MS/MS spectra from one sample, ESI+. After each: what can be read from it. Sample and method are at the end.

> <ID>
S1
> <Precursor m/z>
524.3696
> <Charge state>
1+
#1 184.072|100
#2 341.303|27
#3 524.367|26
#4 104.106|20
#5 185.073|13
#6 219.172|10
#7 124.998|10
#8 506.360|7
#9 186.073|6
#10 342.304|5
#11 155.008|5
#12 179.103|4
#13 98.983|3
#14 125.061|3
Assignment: Fragments are those of a lysophosphatidylcholine. Mass fits LPC 18:0, C26H54NO7P, as [M+H]+. RT = 496 s.
Peak formulas, by exact mass: 524.367 = C26H55NO7P+ precursor; 506.360 = C26H53NO6P+ (loss of H2O); 341.303 = C21H41O3+ (loss of C5H14NO4P); 219.172 = C15H23O+; 184.072 = C5H15NO4P+; 155.008 = C3H8O5P+; 124.998 = C2H6O4P+; 104.106 = C5H14NO+

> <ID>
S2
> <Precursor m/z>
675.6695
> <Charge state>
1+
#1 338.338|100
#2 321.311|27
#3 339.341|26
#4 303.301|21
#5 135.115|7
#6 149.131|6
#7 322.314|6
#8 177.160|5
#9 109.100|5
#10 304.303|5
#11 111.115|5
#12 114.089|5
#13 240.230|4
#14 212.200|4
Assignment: Ion formula C44H87N2O2+; adduct and structure open. Class: Fatty Acyls. RT = 634 s.
Peak formulas, by exact mass: 338.338 = C22H44NO+; 321.311 = C22H41O+; 240.230 = C15H30NO+; 212.200 = C13H26NO+; 177.160 = C8H21N2O2+; 149.131 = C11H17+; 135.115 = C10H15+; 114.089 = C6H12NO+; 109.100 = C8H13+

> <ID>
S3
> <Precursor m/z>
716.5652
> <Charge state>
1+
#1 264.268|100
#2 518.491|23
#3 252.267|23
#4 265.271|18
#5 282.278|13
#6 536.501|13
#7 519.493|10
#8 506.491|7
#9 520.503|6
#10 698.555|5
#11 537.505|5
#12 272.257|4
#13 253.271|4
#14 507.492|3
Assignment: Ion C40H78NO9+, likely [M+H]+ of C40H77NO9; structure open. Class: Sphingolipids. RT = 667 s.
Peak formulas, by exact mass: 698.555 = C40H76NO8+ (loss of H2O); 536.501 = C34H66NO3+ (loss of C6H12O6); 520.503 = C34H66NO2+ (loss of C6H12O7); 518.491 = C34H64NO2+ (loss of C6H14O7); 506.491 = C33H64NO2+; 282.278 = C18H36NO+; 264.268 = C18H34N+; 252.267 = C17H34N+

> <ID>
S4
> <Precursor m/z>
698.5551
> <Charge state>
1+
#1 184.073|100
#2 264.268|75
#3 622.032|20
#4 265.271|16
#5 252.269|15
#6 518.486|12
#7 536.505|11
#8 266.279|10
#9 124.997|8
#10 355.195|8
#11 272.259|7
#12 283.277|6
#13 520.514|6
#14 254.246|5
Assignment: Fragments are those of a hexosylceramide. Mass fits HexCer 18:1;O2/16:1, C40H75NO8, as [M+H]+. Double-bond positions are not determined. RT = 665 s.
Peak formulas, by exact mass: 536.505 = C34H66NO3+ (loss of C6H10O5); 518.486 = C34H64NO2+ (loss of C6H12O6); 272.259 = C16H34NO2+; 264.268 = C18H34N+; 254.246 = C16H32NO+; 252.269 = C17H34N+

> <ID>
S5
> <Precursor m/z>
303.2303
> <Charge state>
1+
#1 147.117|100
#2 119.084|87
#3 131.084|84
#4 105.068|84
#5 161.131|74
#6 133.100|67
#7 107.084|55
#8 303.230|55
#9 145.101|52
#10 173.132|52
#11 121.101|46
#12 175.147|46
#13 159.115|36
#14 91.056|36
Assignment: Ion formula C20H31O2+; adduct and structure open. RT = 480 s.
Peak formulas, by exact mass: 303.230 = C20H31O2+ precursor; 175.147 = C13H19+ (loss of C7H12O2); 173.132 = C13H17+ (loss of C7H14O2); 161.131 = C12H17+ (loss of C8H14O2); 159.115 = C12H15+ (loss of C8H16O2); 147.117 = C11H15+ (loss of C9H16O2); 145.101 = C11H13+ (loss of C9H18O2); 133.100 = C10H13+ (loss of C10H18O2); 131.084 = C10H11+ (loss of C10H20O2); 121.101 = C9H13+ (loss of C11H18O2); 119.084 = C9H11+ (loss of C11H20O2); 107.084 = C8H11+ (loss of C12H20O2); 105.068 = C8H9+ (loss of C12H22O2)

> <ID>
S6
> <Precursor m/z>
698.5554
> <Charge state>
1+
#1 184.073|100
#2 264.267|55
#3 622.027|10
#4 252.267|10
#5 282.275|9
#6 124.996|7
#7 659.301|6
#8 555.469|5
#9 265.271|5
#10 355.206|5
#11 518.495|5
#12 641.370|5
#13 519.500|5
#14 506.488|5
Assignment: Lipid: HexCer 18:1;O2/16:1 (C40H75NO8, [M+H]+). Double-bond positions are not determined. RT = 663 s.
Peak formulas, by exact mass: 555.469 = C37H63O3+ (loss of C3H13NO5); 518.495 = C34H64NO2+ (loss of C6H12O6); 506.488 = C33H64NO2+ (loss of C7H12O6); 282.275 = C18H36NO+; 264.267 = C18H34N+; 252.267 = C17H34N+

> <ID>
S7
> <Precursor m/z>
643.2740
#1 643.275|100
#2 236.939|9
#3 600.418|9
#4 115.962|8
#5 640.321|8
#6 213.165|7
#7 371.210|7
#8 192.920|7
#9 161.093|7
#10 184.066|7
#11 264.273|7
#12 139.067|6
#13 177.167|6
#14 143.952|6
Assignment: Unknown. RT = 567 s

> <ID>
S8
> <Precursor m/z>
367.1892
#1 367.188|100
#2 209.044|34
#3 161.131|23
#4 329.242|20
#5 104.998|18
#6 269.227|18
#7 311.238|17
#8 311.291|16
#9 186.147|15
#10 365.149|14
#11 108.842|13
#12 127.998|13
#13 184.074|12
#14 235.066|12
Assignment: No annotation. RT = 511 s

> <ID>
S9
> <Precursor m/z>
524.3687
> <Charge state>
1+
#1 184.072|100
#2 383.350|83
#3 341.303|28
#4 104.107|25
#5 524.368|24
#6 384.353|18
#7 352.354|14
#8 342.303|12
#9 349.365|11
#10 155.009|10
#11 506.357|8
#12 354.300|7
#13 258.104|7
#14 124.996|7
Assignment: Ion formula C26H55NO7P+; adduct and structure open. RT = 487 s.
Peak formulas, by exact mass: 524.368 = C26H55NO7P+ precursor; 506.357 = C26H53NO6P+ (loss of H2O); 383.350 = C24H47O3+ (loss of C2H8NO4P); 354.300 = C21H40NO3+ (loss of C5H15O4P); 352.354 = C23H46NO+ (loss of C3H9O6P); 341.303 = C21H41O3+ (loss of C5H14NO4P); 184.072 = C5H15NO4P+; 155.009 = C3H8O5P+; 104.107 = C5H14NO+

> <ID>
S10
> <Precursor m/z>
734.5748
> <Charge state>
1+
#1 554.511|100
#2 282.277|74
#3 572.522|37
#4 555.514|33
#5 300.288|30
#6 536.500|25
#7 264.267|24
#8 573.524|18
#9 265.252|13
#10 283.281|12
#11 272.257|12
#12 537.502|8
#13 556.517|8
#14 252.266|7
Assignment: Ion C40H80NO10+, likely [M+H]+ of C40H79NO10; structure open. Class: Sphingolipids. RT = 630 s.
Peak formulas, by exact mass: 572.522 = C34H70NO5+ (loss of C6H10O5); 554.511 = C34H68NO4+ (loss of C6H12O6); 536.500 = C34H66NO3+ (loss of C6H14O7); 300.288 = C18H38NO2+; 282.277 = C18H36NO+; 272.257 = C16H34NO2+; 265.252 = C18H33O+; 264.267 = C18H34N+; 252.266 = C17H34N+

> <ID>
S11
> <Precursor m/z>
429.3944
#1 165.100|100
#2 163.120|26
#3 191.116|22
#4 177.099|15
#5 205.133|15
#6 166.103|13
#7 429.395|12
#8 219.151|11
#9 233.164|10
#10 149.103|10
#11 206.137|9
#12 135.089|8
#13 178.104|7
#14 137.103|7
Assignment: Unknown. RT = 728 s

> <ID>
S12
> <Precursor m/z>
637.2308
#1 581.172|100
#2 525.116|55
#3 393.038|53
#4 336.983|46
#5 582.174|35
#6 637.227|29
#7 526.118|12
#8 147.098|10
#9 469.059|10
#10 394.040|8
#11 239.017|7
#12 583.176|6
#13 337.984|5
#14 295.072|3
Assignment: No confident match or formula. RT = 581 s

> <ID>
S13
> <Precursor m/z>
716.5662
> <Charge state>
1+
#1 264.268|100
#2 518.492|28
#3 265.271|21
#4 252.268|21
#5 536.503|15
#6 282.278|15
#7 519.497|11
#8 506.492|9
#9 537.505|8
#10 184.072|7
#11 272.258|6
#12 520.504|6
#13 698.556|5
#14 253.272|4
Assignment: Ion C40H78NO9+, likely [M+H]+ of C40H77NO9; structure open. RT = 662 s.
Peak formulas, by exact mass: 698.556 = C40H76NO8+ (loss of H2O); 536.503 = C34H66NO3+ (loss of C6H12O6); 520.504 = C34H66NO2+ (loss of C6H12O7); 518.492 = C34H64NO2+ (loss of C6H14O7); 506.492 = C33H64NO2+; 282.278 = C18H36NO+; 272.258 = C16H34NO2+; 264.268 = C18H34N+; 252.268 = C17H34N+

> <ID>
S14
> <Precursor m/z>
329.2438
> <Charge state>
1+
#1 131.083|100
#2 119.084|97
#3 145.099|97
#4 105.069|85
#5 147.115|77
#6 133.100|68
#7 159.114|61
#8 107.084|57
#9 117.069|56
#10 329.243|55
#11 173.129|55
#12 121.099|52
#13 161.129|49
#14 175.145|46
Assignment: Ion formula C22H33O2+; adduct and structure open. RT = 511 s.
Peak formulas, by exact mass: 329.243 = C22H33O2+ precursor; 147.115 = C11H15+ (loss of C11H18O2); 145.099 = C11H13+ (loss of C11H20O2); 133.100 = C10H13+ (loss of C12H20O2); 131.083 = C10H11+ (loss of C12H22O2); 121.099 = C9H13+; 119.084 = C9H11+; 117.069 = C9H9+; 107.084 = C8H11+; 105.069 = C8H9+

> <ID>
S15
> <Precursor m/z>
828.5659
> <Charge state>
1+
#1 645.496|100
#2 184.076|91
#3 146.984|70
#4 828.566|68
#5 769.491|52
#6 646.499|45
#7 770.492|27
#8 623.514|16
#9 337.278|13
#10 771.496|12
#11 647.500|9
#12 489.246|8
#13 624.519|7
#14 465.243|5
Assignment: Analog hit: PC 34:1 | [M+Na]+ | delta +46.0055 | +CH2O2. That gives C43H84NO10P ([M+Na]+). The scaffold is a hypothesis. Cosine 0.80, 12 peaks. RT = 700 s.
Peak formulas, by exact mass: 828.566 = C43H84NNaO10P+ precursor; 770.492 = C39H74NNaO10P+ (loss of C4H10); 769.491 = C40H75NaO10P+ (loss of C3H9N); 184.076 = C12H10NO+; 146.984 = C4H4O4P+

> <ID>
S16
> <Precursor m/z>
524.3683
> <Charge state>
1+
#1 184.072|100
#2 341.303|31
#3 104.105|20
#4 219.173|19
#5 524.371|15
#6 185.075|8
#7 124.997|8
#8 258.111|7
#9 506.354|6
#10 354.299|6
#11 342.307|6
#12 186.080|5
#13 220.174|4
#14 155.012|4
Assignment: LPC 18:0, C26H54NO7P, [M+H]+; lysophosphatidylcholine by its class-specific fragments. The spectrum gives chain length, not branching or attachment site. RT = 495 s.
Peak formulas, by exact mass: 524.371 = C26H55NO7P+ precursor; 506.354 = C26H53NO6P+ (loss of H2O); 354.299 = C21H40NO3+ (loss of C5H15O4P); 341.303 = C21H41O3+ (loss of C5H14NO4P); 219.173 = C15H23O+; 184.072 = C5H15NO4P+; 104.105 = C5H14NO+

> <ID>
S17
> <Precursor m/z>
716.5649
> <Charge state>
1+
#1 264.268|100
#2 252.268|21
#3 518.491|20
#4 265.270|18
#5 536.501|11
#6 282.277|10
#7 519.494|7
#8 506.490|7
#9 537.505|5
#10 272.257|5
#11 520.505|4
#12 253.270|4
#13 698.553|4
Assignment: Ion C40H78NO9+, likely [M+H]+ of C40H77NO9; structure open. Class: Sphingolipids. RT = 668 s.
Peak formulas, by exact mass: 536.501 = C34H66NO3+ (loss of C6H12O6); 520.505 = C34H66NO2+ (loss of C6H12O7); 518.491 = C34H64NO2+ (loss of C6H14O7); 506.490 = C33H64NO2+; 282.277 = C18H36NO+; 272.257 = C16H34NO2+; 264.268 = C18H34N+; 252.268 = C17H34N+

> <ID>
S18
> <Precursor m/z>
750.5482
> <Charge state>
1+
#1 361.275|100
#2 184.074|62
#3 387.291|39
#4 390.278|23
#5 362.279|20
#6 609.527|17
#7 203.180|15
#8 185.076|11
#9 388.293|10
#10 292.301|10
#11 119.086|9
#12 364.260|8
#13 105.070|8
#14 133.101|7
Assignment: Ion formula C43H77NO7P+; adduct and structure open. Class: Glycerophospholipids. RT = 749 s.
Peak formulas, by exact mass: 203.180 = C15H23+; 133.101 = C10H13+; 119.086 = C9H11+; 105.070 = C8H9+

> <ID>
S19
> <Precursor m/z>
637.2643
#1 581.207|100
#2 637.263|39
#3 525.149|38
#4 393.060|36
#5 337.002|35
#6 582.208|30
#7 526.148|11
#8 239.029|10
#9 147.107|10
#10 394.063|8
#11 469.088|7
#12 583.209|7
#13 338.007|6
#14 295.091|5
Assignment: Unassigned. RT = 576 s

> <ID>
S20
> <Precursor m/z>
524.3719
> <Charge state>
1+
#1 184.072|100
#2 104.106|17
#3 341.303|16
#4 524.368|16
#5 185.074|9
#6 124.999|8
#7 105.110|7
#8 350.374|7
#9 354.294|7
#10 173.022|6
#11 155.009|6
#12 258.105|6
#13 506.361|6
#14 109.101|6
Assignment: [M+H]+ of LPC 18:0, C26H54NO7P (rule-based lipid annotation). RT = 526 s.
Peak formulas, by exact mass: 524.368 = C26H55NO7P+ precursor; 506.361 = C26H53NO6P+ (loss of H2O); 350.374 = C24H48N+ (loss of C2H7O7P); 341.303 = C21H41O3+ (loss of C5H14NO4P); 184.072 = C5H15NO4P+; 155.009 = C3H8O5P+; 124.999 = C2H6O4P+; 109.101 = C8H13+; 104.106 = C5H14NO+

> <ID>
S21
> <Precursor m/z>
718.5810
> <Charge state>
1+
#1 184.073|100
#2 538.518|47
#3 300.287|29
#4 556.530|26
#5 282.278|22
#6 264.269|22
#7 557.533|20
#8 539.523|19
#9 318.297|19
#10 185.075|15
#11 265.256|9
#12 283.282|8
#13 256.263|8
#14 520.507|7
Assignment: Ion C40H80NO9+; neutral C40H79NO9, RDBE 2; structure open. RT = 653 s.
Peak formulas, by exact mass: 556.530 = C34H70NO4+ (loss of C6H10O5); 538.518 = C34H68NO3+ (loss of C6H12O6); 520.507 = C34H66NO2+ (loss of C6H14O7); 318.297 = C18H40NO3+; 300.287 = C18H38NO2+; 282.278 = C18H36NO+; 264.269 = C18H34N+; 256.263 = C16H34NO+; 184.073 = C12H10NO+

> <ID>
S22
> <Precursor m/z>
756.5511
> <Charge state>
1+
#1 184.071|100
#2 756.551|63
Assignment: Level 3: PC 34:3 | C42H78NO8P | [M+H]+. Sum composition; the individual chains are not resolved. RT = 628 s.
Peak formulas, by exact mass: 756.551 = C42H79NO8P+ precursor; 184.071 = C5H15NO4P+

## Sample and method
Sample origin: Homo sapiens
MS platform: maXis
Study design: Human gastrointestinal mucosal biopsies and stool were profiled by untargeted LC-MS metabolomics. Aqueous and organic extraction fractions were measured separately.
Method: organic extract, maXis
Material: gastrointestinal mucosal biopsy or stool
Dataset: Human dataset
